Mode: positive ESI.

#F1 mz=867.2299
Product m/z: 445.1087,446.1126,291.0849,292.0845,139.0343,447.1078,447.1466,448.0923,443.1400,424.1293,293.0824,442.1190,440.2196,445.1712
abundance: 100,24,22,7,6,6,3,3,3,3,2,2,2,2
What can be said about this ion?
Composition C40H44NaO20+; not identified further. RT 2.9 min.
Annotated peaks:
- 445.1087 C20H22NaO10+
- 291.0849 C15H15O6+

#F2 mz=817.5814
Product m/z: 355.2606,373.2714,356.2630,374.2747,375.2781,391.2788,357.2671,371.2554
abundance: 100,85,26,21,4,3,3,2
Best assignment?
Composition C48H81O10+; not identified further. Class: Steroids and steroid derivatives. RT 5.5 min.
Structure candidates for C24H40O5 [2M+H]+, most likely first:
- 30% cholic acid, CC(CCC(=O)O)C1CCC2C3C(O)CC4CC(O)CCC4(C)C3CC(O)C12C
- 70% something else
Annotated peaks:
- 373.2714 C24H37O3+
- 355.2606 C24H35O2+

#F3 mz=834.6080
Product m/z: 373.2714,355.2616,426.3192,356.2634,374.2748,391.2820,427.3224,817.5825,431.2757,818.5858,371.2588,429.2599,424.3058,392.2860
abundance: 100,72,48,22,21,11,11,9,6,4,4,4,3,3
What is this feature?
Composition C48H84NO10+; not identified further. Class: Steroids and steroid derivatives. RT 5.5 min.
Annotated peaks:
- 817.5825 C48H81O10+ (NH3 lost)
- 431.2757 C26H39O5+
- 426.3192 C24H44NO5+
- 391.2820 C24H39O4+
- 373.2714 C24H37O3+
- 355.2616 C24H35O2+

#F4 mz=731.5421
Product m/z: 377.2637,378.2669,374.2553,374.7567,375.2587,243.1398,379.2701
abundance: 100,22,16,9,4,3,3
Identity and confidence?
Composition C42H76NaO8+; not identified further. RT 7.8 min.
Annotated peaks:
- 377.2637 C21H38NaO4+

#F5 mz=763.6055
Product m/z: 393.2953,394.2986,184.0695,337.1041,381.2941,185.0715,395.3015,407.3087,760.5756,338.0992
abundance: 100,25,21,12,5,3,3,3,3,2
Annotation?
Composition C44H84NaO8+; not identified further. Class: Fatty Acyls. RT 9.1 min.
Annotated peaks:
- 393.2953 C22H42NaO4+

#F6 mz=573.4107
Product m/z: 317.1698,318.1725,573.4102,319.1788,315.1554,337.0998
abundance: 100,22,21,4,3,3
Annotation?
Ion C33H58NaO6+, likely [M+Na]+ of C33H58O6; structure open. RT 10.1 min.
Annotated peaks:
- 317.1698 C17H26NaO4+

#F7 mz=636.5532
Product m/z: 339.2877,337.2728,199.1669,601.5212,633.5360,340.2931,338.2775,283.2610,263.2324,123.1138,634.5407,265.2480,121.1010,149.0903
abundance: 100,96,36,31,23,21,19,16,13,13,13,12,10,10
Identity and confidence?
diacylglycerol; DG 18:1_18:2; C39H70O5; [M+NH4]+. RT 10.6 min.
Annotated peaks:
- 339.2877 C21H39O3+
- 337.2728 C21H37O3+
- 283.2610 C18H35O2+
- 121.1010 C9H13+

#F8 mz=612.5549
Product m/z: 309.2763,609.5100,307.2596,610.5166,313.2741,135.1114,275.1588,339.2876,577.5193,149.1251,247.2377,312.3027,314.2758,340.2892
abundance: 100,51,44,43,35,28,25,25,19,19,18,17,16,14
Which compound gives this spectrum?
DG 16:0_18:1, C37H70O5, [M+NH4]+; diacylglycerol by its class-specific fragments. Double-bond positions are not determined. RT 12.9 min.
Annotated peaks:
- 577.5193 C37H69O4+ (H2O + NH3 lost)
- 339.2876 C21H39O3+
- 313.2741 C19H37O3+
- 309.2763 C20H37O2+

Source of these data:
Organism or sample type: Homo sapiens
Instrument: maXis
Study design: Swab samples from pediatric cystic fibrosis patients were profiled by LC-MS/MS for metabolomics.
Clinical group: pediatric cystic fibrosis
Method: maXis LC-MS/MS
Title: Pediatric CF samples
MassIVE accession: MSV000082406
